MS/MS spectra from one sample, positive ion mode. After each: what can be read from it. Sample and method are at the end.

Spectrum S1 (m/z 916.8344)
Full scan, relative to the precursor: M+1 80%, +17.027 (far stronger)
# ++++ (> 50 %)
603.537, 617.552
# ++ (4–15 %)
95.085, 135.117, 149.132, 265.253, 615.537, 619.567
triacylglycerol; TG 55:3; C58H106O6; [M+NH4]+. RT = 13.3 min Collision energy 35.
Annotated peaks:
  95.085 C7H11+
  135.117 C10H15+
  149.132 C11H17+
  265.253 C18H33O+
  603.537 C39H71O4+
  615.537 C40H71O4+
  617.552 C40H73O4+
  619.567 C40H75O4+

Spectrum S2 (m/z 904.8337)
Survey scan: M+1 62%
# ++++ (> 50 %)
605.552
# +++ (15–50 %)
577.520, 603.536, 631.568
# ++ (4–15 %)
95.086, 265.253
Level 3: TG 54:2 | C57H106O6 | [M+NH4]+. Sum composition; the individual chains are not resolved. RT = 13.3 min Collision energy 35.
Annotated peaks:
  95.086 C7H11+
  265.253 C18H33O+
  577.520 C37H69O4+
  603.536 C39H71O4+
  605.552 C39H73O4+
  631.568 C41H75O4+

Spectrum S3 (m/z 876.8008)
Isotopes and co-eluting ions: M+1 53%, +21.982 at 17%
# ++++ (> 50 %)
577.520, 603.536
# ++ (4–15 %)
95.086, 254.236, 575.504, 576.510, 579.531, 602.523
triacylglycerol; TG 52:2; C55H102O6; [M+NH4]+. Sum composition; the individual chains are not resolved. RT = 13.4 min Collision energy 35.
Annotated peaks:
  95.086 C7H11+
  575.504 C37H67O4+
  577.520 C37H69O4+
  603.536 C39H71O4+

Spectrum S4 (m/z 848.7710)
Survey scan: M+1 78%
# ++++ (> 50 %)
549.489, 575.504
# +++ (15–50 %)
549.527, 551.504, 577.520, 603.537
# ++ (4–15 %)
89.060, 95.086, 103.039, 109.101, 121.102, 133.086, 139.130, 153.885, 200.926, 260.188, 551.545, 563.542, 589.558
triacylglycerol; TG 50:2; C53H98O6; [M+NH4]+. RT = 13.4 min Collision energy 35.
Annotated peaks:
  95.086 C7H11+
  103.039 C4H7O3+
  109.101 C8H13+
  121.102 C9H13+
  549.489 C35H65O4+
  551.504 C35H67O4+
  563.542 C37H71O3+
  575.504 C37H67O4+
  577.520 C37H69O4+
  603.537 C39H71O4+

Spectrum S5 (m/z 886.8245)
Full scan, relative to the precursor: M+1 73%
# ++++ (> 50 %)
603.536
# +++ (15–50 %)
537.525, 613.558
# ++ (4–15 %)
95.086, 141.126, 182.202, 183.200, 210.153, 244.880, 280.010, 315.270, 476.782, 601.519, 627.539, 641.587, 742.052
Ion formula probably C57H108NO5+. RT = 13.4 min Collision energy 35.
Annotated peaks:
  95.086 C7H11+
  315.270 C22H35O+
  537.525 C35H69O3+
  601.519 C39H69O4+
  603.536 C39H71O4+
  613.558 C41H73O3+
  641.587 C43H77O3+

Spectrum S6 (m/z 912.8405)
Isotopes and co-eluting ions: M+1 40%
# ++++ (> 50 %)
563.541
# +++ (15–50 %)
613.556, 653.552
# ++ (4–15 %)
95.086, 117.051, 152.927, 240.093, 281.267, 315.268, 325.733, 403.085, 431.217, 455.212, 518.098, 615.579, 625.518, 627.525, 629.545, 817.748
C59H110NO5+; most likely C59H106O5 as [M+NH4]+. No structure assigned. Likely class: Glycerolipids. RT = 13.4 min Collision energy 35.
Annotated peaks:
  95.086 C7H11+
  315.268 C22H35O+
  563.541 C37H71O3+
  613.556 C41H73O3+

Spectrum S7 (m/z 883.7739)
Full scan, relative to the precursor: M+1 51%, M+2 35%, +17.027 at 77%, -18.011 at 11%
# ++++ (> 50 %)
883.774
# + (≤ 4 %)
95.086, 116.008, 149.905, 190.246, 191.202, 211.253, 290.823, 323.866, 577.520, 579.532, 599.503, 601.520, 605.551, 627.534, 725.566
C55H104NaO6+; most likely C55H104O6 as [M+Na]+. No structure assigned. Likely class: Glycerolipids. RT = 13.3 min Collision energy 35.
Annotated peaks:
  95.086 C7H11+
  577.520 C37H69O4+
  579.532 C35H72NaO4+
  599.503 C37H68NaO4+
  601.520 C39H69O4+
  605.551 C39H73O4+
  627.534 C39H72NaO4+
  883.774 C55H104NaO6+ precursor

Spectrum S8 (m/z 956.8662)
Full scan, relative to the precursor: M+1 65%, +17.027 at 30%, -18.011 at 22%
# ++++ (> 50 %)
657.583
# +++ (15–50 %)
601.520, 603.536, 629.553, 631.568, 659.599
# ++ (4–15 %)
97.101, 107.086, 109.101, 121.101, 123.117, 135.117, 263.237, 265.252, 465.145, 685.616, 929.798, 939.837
[M+NH4]+ of TG 58:4, C61H110O6 (rule-based lipid annotation). RT = 13.3 min Collision energy 35.
Annotated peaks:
  97.101 C7H13+
  107.086 C8H11+
  109.101 C8H13+
  121.101 C9H13+
  123.117 C9H15+
  135.117 C10H15+
  263.237 C18H31O+
  265.252 C18H33O+
  601.520 C39H69O4+
  603.536 C39H71O4+
  629.553 C41H73O4+
  631.568 C41H75O4+
  657.583 C43H77O4+
  659.599 C43H79O4+
  685.616 C45H81O4+
  939.837 C61H111O6+

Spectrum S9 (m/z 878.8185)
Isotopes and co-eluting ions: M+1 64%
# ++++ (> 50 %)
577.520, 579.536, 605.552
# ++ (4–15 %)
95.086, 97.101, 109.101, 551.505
[M+NH4]+ of TG 52:1, C55H104O6 (rule-based lipid annotation). RT = 13.3 min Collision energy 35.
Annotated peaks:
  95.086 C7H11+
  97.101 C7H13+
  109.101 C8H13+
  551.505 C35H67O4+
  577.520 C37H69O4+
  579.536 C37H71O4+
  605.552 C39H73O4+

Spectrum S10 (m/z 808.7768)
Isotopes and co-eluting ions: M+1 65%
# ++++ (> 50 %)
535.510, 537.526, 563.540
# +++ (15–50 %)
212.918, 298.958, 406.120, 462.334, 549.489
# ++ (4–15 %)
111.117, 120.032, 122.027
C51H102NO5+; most likely C51H98O5 as [M+NH4]+. No structure assigned. Likely class: Glycerolipids. RT = 13.3 min Collision energy 35.
Annotated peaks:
  111.117 C8H15+
  535.510 C35H67O3+
  537.526 C35H69O3+
  563.540 C37H71O3+

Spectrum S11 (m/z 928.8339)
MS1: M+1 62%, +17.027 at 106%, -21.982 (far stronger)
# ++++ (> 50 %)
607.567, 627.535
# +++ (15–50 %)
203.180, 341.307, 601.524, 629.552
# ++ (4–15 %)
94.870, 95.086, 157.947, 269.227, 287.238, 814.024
The ion is C59H110NO6+. Likely class: Glycerolipids. RT = 13.3 min Collision energy 35.
Annotated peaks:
  95.086 C7H11+
  203.180 C15H23+
  269.227 C20H29+
  287.238 C20H31O+
  341.307 C24H39N+•
  607.567 C39H75O4+
  627.535 C41H71O4+
  629.552 C41H73O4+

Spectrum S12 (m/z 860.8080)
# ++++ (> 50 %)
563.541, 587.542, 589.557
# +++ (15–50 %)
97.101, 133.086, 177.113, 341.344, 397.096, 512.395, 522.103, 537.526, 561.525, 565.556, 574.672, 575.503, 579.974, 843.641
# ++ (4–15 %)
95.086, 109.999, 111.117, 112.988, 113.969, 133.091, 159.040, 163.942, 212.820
Ion formula probably C55H106NO5+. RT = 13.3 min Collision energy 35.
Annotated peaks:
  95.086 C7H11+
  97.101 C7H13+
  111.117 C8H15+
  112.988 C4HO4+
  537.526 C35H69O3+
  561.525 C37H69O3+
  563.541 C37H71O3+
  565.556 C37H73O3+
  575.503 C37H67O4+
  587.542 C39H71O3+
  589.557 C39H73O3+

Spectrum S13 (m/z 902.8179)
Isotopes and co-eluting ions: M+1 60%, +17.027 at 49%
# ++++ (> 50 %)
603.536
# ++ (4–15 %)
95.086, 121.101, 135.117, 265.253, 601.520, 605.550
Lipid: TG 54:3 (C57H104O6, [M+NH4]+). Only the total of carbons and double bonds is known. RT = 13.3 min Collision energy 35.
Annotated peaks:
  95.086 C7H11+
  121.101 C9H13+
  135.117 C10H15+
  265.253 C18H33O+
  601.520 C39H69O4+
  603.536 C39H71O4+
  605.550 C39H73O4+

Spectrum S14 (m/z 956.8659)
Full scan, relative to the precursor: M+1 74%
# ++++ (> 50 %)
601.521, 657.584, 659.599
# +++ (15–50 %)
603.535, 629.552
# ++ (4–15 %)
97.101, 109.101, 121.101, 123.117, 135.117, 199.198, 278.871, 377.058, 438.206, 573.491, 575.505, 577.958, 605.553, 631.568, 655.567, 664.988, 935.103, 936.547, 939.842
[M+NH4]+ of TG 58:4, C61H110O6 (rule-based lipid annotation). Only the total of carbons and double bonds is known. RT = 13.4 min Collision energy 35.
Annotated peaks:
  97.101 C7H13+
  109.101 C8H13+
  121.101 C9H13+
  123.117 C9H15+
  135.117 C10H15+
  575.505 C37H67O4+
  601.521 C39H69O4+
  603.535 C39H71O4+
  629.552 C41H73O4+
  631.568 C41H75O4+
  655.567 C43H75O4+
  657.584 C43H77O4+
  659.599 C43H79O4+
  939.842 C61H111O6+

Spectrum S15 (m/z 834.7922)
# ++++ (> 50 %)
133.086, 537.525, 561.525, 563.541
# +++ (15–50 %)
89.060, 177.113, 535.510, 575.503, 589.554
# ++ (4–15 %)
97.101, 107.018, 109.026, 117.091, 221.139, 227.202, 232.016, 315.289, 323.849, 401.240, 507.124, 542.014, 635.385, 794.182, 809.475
C53H104NO5+; most likely C53H100O5 as [M+NH4]+. No structure assigned. Likely class: Glycerolipids. RT = 13.3 min Collision energy 35.
Annotated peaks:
  97.101 C7H13+
  117.091 C6H13O2+
  315.289 C19H39O3+
  535.510 C35H67O3+
  537.525 C35H69O3+
  561.525 C37H69O3+
  563.541 C37H71O3+
  589.554 C39H73O3+

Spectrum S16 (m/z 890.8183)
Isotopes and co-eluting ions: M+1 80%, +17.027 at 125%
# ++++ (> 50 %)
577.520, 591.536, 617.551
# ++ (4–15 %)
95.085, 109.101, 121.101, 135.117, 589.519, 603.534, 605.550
Level 3: TG 53:2 | C56H104O6 | [M+NH4]+. RT = 13.3 min Collision energy 35.
Annotated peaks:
  95.085 C7H11+
  109.101 C8H13+
  121.101 C9H13+
  135.117 C10H15+
  577.520 C37H69O4+
  589.519 C38H69O4+
  591.536 C38H71O4+
  603.534 C39H71O4+
  605.550 C39H73O4+
  617.551 C40H73O4+

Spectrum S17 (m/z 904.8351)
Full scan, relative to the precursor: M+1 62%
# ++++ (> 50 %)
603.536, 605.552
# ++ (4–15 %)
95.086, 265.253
triacylglycerol; TG 54:2; C57H106O6; [M+NH4]+. RT = 13.4 min Collision energy 35.
Annotated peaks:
  95.086 C7H11+
  265.253 C18H33O+
  603.536 C39H71O4+
  605.552 C39H73O4+

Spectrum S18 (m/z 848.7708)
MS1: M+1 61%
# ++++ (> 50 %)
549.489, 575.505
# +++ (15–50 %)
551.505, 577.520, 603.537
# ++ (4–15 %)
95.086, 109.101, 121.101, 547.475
Lipid: TG 50:2 (C53H98O6, [M+NH4]+). Sum composition; the individual chains are not resolved. RT = 13.4 min Collision energy 35.
Annotated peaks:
  95.086 C7H11+
  109.101 C8H13+
  121.101 C9H13+
  549.489 C35H65O4+
  551.505 C35H67O4+
  575.505 C37H67O4+
  577.520 C37H69O4+
  603.537 C39H71O4+

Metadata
Species: Homo sapiens
MS platform: Obitrap ID-X Tribrid
Clinical group: deceased body donor
Decomposition stage: Fresh
Method: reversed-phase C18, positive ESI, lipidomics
Time: 2-10 days (fresh, pre-placement)
Material: tibial bone
Project: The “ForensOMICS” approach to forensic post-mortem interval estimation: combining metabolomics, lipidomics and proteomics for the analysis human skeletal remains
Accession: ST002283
